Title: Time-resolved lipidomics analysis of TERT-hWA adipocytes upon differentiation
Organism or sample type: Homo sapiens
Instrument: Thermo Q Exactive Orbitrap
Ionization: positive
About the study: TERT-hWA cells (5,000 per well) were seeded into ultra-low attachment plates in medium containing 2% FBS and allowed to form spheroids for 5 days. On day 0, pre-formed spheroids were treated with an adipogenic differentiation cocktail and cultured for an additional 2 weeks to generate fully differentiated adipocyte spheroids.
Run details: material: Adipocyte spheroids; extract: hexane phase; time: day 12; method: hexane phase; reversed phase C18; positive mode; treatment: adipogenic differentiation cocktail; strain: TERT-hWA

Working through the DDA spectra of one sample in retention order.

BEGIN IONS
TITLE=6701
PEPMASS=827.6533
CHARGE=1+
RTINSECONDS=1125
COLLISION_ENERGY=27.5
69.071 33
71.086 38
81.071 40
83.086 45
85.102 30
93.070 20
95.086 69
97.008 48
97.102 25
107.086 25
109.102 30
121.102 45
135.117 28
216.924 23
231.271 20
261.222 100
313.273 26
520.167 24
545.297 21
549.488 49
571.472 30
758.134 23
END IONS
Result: Best ion formula, uncertain: C50H92KO6+.
Annotated peaks: 69.071 C5H9+; 71.086 C5H11+; 81.071 C6H9+; 83.086 C6H11+; 85.102 C6H13+; 93.070 C7H9+; 95.086 C7H11+; 97.102 C7H13+; 107.086 C8H11+; 109.102 C8H13+; 121.102 C9H13+; 135.117 C10H15+; 261.222 C18H29O+; 549.488 C35H65O4+

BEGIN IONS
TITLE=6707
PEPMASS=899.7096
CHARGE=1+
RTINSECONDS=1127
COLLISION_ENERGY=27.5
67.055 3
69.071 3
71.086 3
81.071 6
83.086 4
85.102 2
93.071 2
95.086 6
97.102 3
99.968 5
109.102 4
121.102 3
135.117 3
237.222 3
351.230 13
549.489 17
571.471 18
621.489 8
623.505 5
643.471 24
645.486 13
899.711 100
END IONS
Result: Ion C57H96NaO6+, likely [M+Na]+ of C57H96O6; structure open. Estimated probability 0.96.
Annotated peaks: 67.055 C5H7+; 69.071 C5H9+; 71.086 C5H11+; 81.071 C6H9+; 83.086 C6H11+; 85.102 C6H13+; 93.071 C7H9+; 95.086 C7H11+; 97.102 C7H13+; 109.102 C8H13+; 121.102 C9H13+; 135.117 C10H15+; 237.222 C16H29O+; 351.230 C22H32NaO2+; 571.471 C35H64NaO4+; 643.471 C41H64NaO4+; 645.486 C41H66NaO4+; 899.711 precursor

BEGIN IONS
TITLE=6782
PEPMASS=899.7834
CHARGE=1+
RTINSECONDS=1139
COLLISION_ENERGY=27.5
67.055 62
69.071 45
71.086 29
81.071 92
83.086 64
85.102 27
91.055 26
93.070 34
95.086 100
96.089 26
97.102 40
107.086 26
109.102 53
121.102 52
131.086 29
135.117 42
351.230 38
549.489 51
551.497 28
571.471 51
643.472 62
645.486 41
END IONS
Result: Composition C56H103N2O6+; not identified further. This ion alone may not settle the call. Estimated probability 0.94.
Annotated peaks: 67.055 C5H7+; 69.071 C5H9+; 71.086 C5H11+; 81.071 C6H9+; 83.086 C6H11+; 85.102 C6H13+; 91.055 C7H7+; 93.070 C7H9+; 95.086 C7H11+; 97.102 C7H13+; 107.086 C8H11+; 109.102 C8H13+; 121.102 C9H13+; 131.086 C10H11+; 135.117 C10H15+; 351.230 C19H31N2O4+; 551.497 C37H63N2O+; 571.471 C32H63N2O6+; 645.486 C38H65N2O6+

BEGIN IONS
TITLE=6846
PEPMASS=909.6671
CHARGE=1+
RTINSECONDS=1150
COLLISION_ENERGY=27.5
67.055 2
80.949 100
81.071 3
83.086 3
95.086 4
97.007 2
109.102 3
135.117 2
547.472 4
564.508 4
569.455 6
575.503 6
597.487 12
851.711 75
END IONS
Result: No annotation.

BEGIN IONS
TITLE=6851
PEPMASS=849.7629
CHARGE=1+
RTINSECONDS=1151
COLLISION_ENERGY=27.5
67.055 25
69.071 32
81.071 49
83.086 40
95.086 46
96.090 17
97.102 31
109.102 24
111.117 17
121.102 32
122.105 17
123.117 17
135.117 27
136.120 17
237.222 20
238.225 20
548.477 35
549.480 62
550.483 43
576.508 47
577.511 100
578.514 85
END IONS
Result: Composition C52H101N2O6+; not identified further. This ion alone may not settle the call. Estimated probability 0.91.
Annotated peaks: 67.055 C5H7+; 69.071 C5H9+; 81.071 C6H9+; 83.086 C6H11+; 95.086 C7H11+; 97.102 C7H13+; 109.102 C8H13+; 111.117 C8H15+; 121.102 C9H13+; 123.117 C9H15+; 135.117 C10H15+; 237.222 C16H29O+; 549.480 C34H63NO4+•; 550.483 C34H64NO4+; 577.511 C36H67NO4+•; 578.514 C36H68NO4+

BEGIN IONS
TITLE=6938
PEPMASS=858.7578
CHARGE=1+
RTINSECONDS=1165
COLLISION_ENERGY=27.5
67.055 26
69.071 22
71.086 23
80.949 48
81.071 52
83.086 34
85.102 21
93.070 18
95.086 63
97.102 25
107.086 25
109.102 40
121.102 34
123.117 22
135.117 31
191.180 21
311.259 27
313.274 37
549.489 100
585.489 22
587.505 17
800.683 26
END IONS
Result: Composition C54H100NO6+; not identified further. Class: Glycerolipids. Estimated probability 0.98.
Annotated peaks: 67.055 C5H7+; 69.071 C5H9+; 71.086 C5H11+; 81.071 C6H9+; 83.086 C6H11+; 85.102 C6H13+; 93.070 C7H9+; 95.086 C7H11+; 97.102 C7H13+; 107.086 C8H11+; 109.102 C8H13+; 121.102 C9H13+; 123.117 C9H15+; 135.117 C10H15+; 191.180 C14H23+; 311.259 C19H35O3+; 313.274 C19H37O3+; 549.489 C35H65O4+; 585.489 C38H65O4+; 587.505 C38H67O4+; 800.683 C50H90NO6+ (C4H10 lost)

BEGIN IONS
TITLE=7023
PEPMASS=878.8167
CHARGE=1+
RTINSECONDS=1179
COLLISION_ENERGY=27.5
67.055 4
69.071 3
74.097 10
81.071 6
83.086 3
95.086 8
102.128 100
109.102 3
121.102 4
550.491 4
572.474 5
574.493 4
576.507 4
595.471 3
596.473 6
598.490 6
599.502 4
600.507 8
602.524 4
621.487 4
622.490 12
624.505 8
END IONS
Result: Composition C55H108NO6+; not identified further. Class: Glycerolipids. Estimated probability 0.92.
Annotated peaks: 67.055 C5H7+; 81.071 C6H9+; 95.086 C7H11+; 121.102 C9H13+

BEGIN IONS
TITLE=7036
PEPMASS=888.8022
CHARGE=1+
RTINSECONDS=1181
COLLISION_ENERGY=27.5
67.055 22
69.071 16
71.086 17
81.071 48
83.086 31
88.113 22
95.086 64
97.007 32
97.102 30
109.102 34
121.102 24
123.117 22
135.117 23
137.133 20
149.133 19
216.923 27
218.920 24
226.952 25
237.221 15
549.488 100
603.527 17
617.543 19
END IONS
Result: Composition C56H106NO6+; not identified further. Estimated probability 0.97.
Annotated peaks: 67.055 C5H7+; 69.071 C5H9+; 71.086 C5H11+; 81.071 C6H9+; 83.086 C6H11+; 95.086 C7H11+; 97.102 C7H13+; 109.102 C8H13+; 121.102 C9H13+; 123.117 C9H15+; 135.117 C10H15+; 137.133 C10H17+; 149.133 C11H17+; 237.221 C16H29O+; 549.488 C35H65O4+; 603.527 C38H69NO4+•; 617.543 C39H71NO4+•

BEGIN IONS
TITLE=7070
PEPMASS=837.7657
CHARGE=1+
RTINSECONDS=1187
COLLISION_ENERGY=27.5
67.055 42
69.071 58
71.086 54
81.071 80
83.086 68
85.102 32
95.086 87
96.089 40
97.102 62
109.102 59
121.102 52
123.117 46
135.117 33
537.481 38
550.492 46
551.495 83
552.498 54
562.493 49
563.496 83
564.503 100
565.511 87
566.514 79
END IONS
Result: Composition C51H101N2O6+; not identified further. This ion alone may not settle the call. Estimated probability 0.98.
Annotated peaks: 67.055 C5H7+; 69.071 C5H9+; 71.086 C5H11+; 81.071 C6H9+; 83.086 C6H11+; 85.102 C6H13+; 95.086 C7H11+; 97.102 C7H13+; 109.102 C8H13+; 121.102 C9H13+; 123.117 C9H15+; 135.117 C10H15+; 563.496 C35H65NO4+•; 564.503 C35H66NO4+; 566.514 C35H68NO4+

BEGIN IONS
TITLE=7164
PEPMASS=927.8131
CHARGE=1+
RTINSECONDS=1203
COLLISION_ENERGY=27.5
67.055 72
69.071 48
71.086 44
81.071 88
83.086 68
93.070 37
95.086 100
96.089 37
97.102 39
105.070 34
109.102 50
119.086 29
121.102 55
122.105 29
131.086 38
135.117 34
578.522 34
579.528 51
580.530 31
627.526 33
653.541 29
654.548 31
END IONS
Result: Composition C58H107N2O6+; not identified further. This ion alone may not settle the call. Estimated probability 0.96.
Annotated peaks: 67.055 C5H7+; 69.071 C5H9+; 71.086 C5H11+; 81.071 C6H9+; 83.086 C6H11+; 93.070 C7H9+; 95.086 C7H11+; 97.102 C7H13+; 105.070 C8H9+; 109.102 C8H13+; 119.086 C9H11+; 121.102 C9H13+; 131.086 C10H11+; 135.117 C10H15+; 578.522 C39H66N2O+•; 579.528 C39H67N2O+; 580.530 C36H70NO4+; 627.526 C40H69NO4+•; 653.541 C42H71NO4+•; 654.548 C42H72NO4+

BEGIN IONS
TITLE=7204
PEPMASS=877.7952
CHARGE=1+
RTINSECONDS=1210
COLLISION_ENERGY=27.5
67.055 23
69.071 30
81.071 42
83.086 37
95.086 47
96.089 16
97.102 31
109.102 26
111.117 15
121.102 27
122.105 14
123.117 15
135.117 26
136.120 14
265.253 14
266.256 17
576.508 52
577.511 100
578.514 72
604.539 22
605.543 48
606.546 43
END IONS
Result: Composition C54H105N2O6+; not identified further. This ion alone may not settle the call. Estimated probability 0.96.
Annotated peaks: 67.055 C5H7+; 69.071 C5H9+; 81.071 C6H9+; 83.086 C6H11+; 95.086 C7H11+; 97.102 C7H13+; 109.102 C8H13+; 111.117 C8H15+; 121.102 C9H13+; 123.117 C9H15+; 135.117 C10H15+; 265.253 C18H33O+; 577.511 C36H67NO4+•; 605.543 C38H71NO4+•; 606.546 C38H72NO4+

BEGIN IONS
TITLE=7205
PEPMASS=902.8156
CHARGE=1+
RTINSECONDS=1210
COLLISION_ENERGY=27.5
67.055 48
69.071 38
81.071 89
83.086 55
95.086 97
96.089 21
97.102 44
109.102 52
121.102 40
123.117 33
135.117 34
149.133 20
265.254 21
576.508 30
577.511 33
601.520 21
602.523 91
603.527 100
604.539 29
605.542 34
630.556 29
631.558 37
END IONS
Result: Composition C57H108NO6+; not identified further. Estimated probability 1.00.
Annotated peaks: 67.055 C5H7+; 69.071 C5H9+; 81.071 C6H9+; 83.086 C6H11+; 95.086 C7H11+; 97.102 C7H13+; 109.102 C8H13+; 121.102 C9H13+; 123.117 C9H15+; 135.117 C10H15+; 149.133 C11H17+; 265.254 C18H33O+; 577.511 C36H67NO4+•; 601.520 C39H69O4+; 603.527 C38H69NO4+•; 605.542 C38H71NO4+•; 631.558 C40H73NO4+•

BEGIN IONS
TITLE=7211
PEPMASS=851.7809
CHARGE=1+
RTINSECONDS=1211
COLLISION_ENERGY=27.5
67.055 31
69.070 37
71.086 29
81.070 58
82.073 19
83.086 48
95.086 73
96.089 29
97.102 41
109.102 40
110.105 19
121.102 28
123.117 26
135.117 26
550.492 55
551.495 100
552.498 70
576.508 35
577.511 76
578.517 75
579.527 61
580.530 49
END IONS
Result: Composition C52H103N2O6+; not identified further. This ion alone may not settle the call. Estimated probability 0.97.
Annotated peaks: 67.055 C5H7+; 69.070 C5H9+; 71.086 C5H11+; 81.070 C6H9+; 83.086 C6H11+; 95.086 C7H11+; 97.102 C7H13+; 109.102 C8H13+; 121.102 C9H13+; 123.117 C9H15+; 135.117 C10H15+; 552.498 C34H66NO4+; 577.511 C36H67NO4+•; 578.517 C36H68NO4+

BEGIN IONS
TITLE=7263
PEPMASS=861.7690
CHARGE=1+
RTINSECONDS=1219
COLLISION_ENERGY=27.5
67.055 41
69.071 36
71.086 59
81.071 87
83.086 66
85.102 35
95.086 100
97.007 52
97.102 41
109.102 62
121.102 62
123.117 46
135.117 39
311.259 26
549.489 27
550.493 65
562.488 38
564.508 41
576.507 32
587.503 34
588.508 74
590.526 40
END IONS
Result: Best ion formula, uncertain: C53H101N2O6+. This ion alone may not settle the call. Estimated probability 0.78.
Annotated peaks: 67.055 C5H7+; 69.071 C5H9+; 71.086 C5H11+; 81.071 C6H9+; 83.086 C6H11+; 85.102 C6H13+; 95.086 C7H11+; 97.102 C7H13+; 109.102 C8H13+; 121.102 C9H13+; 123.117 C9H15+; 135.117 C10H15+; 311.259 C19H35O3+; 549.489 C35H65O4+; 562.488 C35H64NO4+; 587.503 C33H67N2O6+

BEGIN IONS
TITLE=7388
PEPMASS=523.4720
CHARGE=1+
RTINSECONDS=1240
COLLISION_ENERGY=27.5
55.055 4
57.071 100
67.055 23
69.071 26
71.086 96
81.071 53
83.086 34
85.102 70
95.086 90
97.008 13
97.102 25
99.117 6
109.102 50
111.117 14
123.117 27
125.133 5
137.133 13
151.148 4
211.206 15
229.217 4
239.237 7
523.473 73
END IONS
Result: Composition C33H63O4+; not identified further. Class: Glycerolipids. Estimated probability 1.00.
Annotated peaks: 55.055 C4H7+; 57.071 C4H9+; 67.055 C5H7+; 69.071 C5H9+; 71.086 C5H11+; 81.071 C6H9+; 83.086 C6H11+; 85.102 C6H13+; 95.086 C7H11+; 97.102 C7H13+; 99.117 C7H15+; 109.102 C8H13+; 111.117 C8H15+; 123.117 C9H15+; 125.133 C9H17+; 137.133 C10H17+; 211.206 C14H27O+; 229.217 C14H29O2+; 239.237 C16H31O+; 523.473 precursor

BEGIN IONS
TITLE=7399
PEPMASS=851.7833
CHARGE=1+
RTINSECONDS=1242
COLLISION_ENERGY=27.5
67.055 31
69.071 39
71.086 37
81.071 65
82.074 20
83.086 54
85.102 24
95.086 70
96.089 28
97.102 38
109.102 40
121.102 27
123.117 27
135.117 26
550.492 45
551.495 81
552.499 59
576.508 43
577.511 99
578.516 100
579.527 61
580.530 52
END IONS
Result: Composition C52H103N2O6+; not identified further. This ion alone may not settle the call. Estimated probability 0.94.
Annotated peaks: 67.055 C5H7+; 69.071 C5H9+; 71.086 C5H11+; 81.071 C6H9+; 83.086 C6H11+; 85.102 C6H13+; 95.086 C7H11+; 97.102 C7H13+; 109.102 C8H13+; 121.102 C9H13+; 123.117 C9H15+; 135.117 C10H15+; 552.499 C34H66NO4+; 577.511 C36H67NO4+•; 578.516 C36H68NO4+; 580.530 C36H70NO4+

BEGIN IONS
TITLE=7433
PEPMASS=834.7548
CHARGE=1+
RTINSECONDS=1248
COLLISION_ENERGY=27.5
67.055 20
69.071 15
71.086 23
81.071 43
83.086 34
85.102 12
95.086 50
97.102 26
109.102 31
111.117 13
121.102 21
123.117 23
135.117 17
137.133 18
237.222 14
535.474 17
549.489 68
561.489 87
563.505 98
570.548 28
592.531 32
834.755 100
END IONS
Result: Composition C52H100NO6+; not identified further. Class: Glycerolipids. Estimated probability 0.99.
Annotated peaks: 67.055 C5H7+; 69.071 C5H9+; 71.086 C5H11+; 81.071 C6H9+; 83.086 C6H11+; 85.102 C6H13+; 95.086 C7H11+; 97.102 C7H13+; 109.102 C8H13+; 111.117 C8H15+; 121.102 C9H13+; 123.117 C9H15+; 135.117 C10H15+; 137.133 C10H17+; 237.222 C16H29O+; 535.474 C34H63O4+; 549.489 C35H65O4+; 561.489 C36H65O4+; 563.505 C36H67O4+; 570.548 C35H72NO4+; 592.531 C37H70NO4+; 834.755 precursor

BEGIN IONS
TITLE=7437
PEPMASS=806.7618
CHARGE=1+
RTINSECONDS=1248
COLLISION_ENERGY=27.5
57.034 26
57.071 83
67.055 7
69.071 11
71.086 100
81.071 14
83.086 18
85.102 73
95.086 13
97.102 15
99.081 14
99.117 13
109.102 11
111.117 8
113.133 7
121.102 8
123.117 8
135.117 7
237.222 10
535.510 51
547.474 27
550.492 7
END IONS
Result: Ion C51H100NO5+, likely [M+NH4]+ of C51H96O5; structure open. Estimated probability 0.92.
Annotated peaks: 57.034 C3H5O+; 57.071 C4H9+; 67.055 C5H7+; 69.071 C5H9+; 71.086 C5H11+; 81.071 C6H9+; 83.086 C6H11+; 85.102 C6H13+; 95.086 C7H11+; 97.102 C7H13+; 99.081 C6H11O+; 99.117 C7H15+; 109.102 C8H13+; 111.117 C8H15+; 113.133 C8H17+; 121.102 C9H13+; 123.117 C9H15+; 135.117 C10H15+; 237.222 C16H29O+; 535.510 C35H67O3+

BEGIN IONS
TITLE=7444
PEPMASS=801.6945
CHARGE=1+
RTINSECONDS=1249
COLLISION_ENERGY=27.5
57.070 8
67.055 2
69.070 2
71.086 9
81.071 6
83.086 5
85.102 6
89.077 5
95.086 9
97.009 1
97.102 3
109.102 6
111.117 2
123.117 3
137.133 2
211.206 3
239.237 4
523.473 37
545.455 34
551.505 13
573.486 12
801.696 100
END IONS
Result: Ion C49H94NaO6+, likely [M+Na]+ of C49H94O6; structure open. Estimated probability 0.94.
Annotated peaks: 57.070 C4H9+; 67.055 C5H7+; 69.070 C5H9+; 71.086 C5H11+; 81.071 C6H9+; 83.086 C6H11+; 85.102 C6H13+; 95.086 C7H11+; 97.102 C7H13+; 109.102 C8H13+; 111.117 C8H15+; 123.117 C9H15+; 137.133 C10H17+; 211.206 C14H27O+; 239.237 C16H31O+; 545.455 C33H62NaO4+; 573.486 C35H66NaO4+; 801.696 precursor

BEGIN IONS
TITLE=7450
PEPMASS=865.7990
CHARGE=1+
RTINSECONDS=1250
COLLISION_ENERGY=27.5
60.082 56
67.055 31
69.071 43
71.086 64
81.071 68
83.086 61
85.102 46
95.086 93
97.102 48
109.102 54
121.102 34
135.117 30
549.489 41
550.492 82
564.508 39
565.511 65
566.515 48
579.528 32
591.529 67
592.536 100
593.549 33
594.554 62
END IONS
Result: Composition C53H105N2O6+; not identified further. This ion alone may not settle the call. Estimated probability 0.97.
Annotated peaks: 60.082 C3H10N+; 67.055 C5H7+; 69.071 C5H9+; 71.086 C5H11+; 81.071 C6H9+; 83.086 C6H11+; 85.102 C6H13+; 95.086 C7H11+; 97.102 C7H13+; 109.102 C8H13+; 121.102 C9H13+; 135.117 C10H15+; 566.515 C35H68NO4+; 592.536 C37H70NO4+

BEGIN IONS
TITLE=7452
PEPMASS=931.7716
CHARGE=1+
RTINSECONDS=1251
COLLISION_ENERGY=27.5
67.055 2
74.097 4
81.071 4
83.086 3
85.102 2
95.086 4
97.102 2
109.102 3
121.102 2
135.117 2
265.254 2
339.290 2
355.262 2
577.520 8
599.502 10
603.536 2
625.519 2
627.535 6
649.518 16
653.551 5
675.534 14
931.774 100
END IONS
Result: Ion C59H104NaO6+, likely [M+Na]+ of C59H104O6; structure open. Estimated probability 0.95.
Annotated peaks: 67.055 C5H7+; 81.071 C6H9+; 83.086 C6H11+; 85.102 C6H13+; 95.086 C7H11+; 97.102 C7H13+; 109.102 C8H13+; 121.102 C9H13+; 135.117 C10H15+; 265.254 C18H33O+; 339.290 C21H39O3+; 355.262 C22H36NaO2+; 599.502 C37H68NaO4+; 649.518 C41H70NaO4+; 675.534 C43H72NaO4+; 931.774 precursor

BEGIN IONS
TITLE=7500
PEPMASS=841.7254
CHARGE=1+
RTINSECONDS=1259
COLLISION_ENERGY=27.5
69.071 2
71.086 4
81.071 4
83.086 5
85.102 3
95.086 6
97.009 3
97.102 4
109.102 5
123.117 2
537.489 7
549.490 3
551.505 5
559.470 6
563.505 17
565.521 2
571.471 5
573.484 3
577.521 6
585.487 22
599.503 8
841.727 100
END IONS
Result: Ion C52H98NaO6+, likely [M+Na]+ of C52H98O6; structure open. Estimated probability 0.92.
Annotated peaks: 69.071 C5H9+; 71.086 C5H11+; 81.071 C6H9+; 83.086 C6H11+; 85.102 C6H13+; 95.086 C7H11+; 97.102 C7H13+; 109.102 C8H13+; 123.117 C9H15+; 559.470 C34H64NaO4+; 571.471 C35H64NaO4+; 585.487 C36H66NaO4+; 599.503 C37H68NaO4+; 841.727 precursor

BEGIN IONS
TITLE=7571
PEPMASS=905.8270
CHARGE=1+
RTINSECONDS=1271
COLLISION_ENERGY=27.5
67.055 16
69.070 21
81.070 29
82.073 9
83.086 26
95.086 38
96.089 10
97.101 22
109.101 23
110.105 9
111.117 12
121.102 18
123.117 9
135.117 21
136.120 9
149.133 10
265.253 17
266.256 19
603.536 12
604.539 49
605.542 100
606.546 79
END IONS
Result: Composition C56H109N2O6+; not identified further. This ion alone may not settle the call. Estimated probability 0.92.
Annotated peaks: 67.055 C5H7+; 69.070 C5H9+; 81.070 C6H9+; 83.086 C6H11+; 95.086 C7H11+; 97.101 C7H13+; 109.101 C8H13+; 111.117 C8H15+; 121.102 C9H13+; 123.117 C9H15+; 135.117 C10H15+; 149.133 C11H17+; 265.253 C18H33O+; 605.542 C38H71NO4+•; 606.546 C38H72NO4+

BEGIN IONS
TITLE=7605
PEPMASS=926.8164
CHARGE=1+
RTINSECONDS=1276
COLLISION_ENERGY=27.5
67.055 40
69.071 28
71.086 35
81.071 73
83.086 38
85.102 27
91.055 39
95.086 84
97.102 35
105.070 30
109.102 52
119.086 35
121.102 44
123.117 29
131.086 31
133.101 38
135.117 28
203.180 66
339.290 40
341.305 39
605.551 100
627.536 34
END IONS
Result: Ion C59H108NO6+, likely [M+NH4]+ of C59H104O6; structure open. Estimated probability 0.98.
Annotated peaks: 67.055 C5H7+; 69.071 C5H9+; 71.086 C5H11+; 81.071 C6H9+; 83.086 C6H11+; 85.102 C6H13+; 91.055 C7H7+; 95.086 C7H11+; 97.102 C7H13+; 105.070 C8H9+; 109.102 C8H13+; 119.086 C9H11+; 121.102 C9H13+; 123.117 C9H15+; 131.086 C10H11+; 133.101 C10H13+; 135.117 C10H15+; 203.180 C15H23+; 339.290 C21H39O3+; 341.305 C21H41O3+; 605.551 C39H73O4+; 627.536 C41H71O4+

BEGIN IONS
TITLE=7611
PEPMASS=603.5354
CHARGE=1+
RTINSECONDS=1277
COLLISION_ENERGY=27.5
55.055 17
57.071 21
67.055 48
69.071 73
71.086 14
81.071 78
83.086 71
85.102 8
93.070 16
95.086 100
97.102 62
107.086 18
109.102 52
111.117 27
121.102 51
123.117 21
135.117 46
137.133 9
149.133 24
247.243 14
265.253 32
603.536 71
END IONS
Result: Composition C39H71O4+; not identified further. Class: Glycerolipids. Estimated probability 1.00.
Annotated peaks: 55.055 C4H7+; 57.071 C4H9+; 67.055 C5H7+; 69.071 C5H9+; 71.086 C5H11+; 81.071 C6H9+; 83.086 C6H11+; 85.102 C6H13+; 93.070 C7H9+; 95.086 C7H11+; 97.102 C7H13+; 107.086 C8H11+; 109.102 C8H13+; 111.117 C8H15+; 121.102 C9H13+; 123.117 C9H15+; 135.117 C10H15+; 137.133 C10H17+; 149.133 C11H17+; 247.243 C18H31+; 265.253 C18H33O+; 603.536 precursor
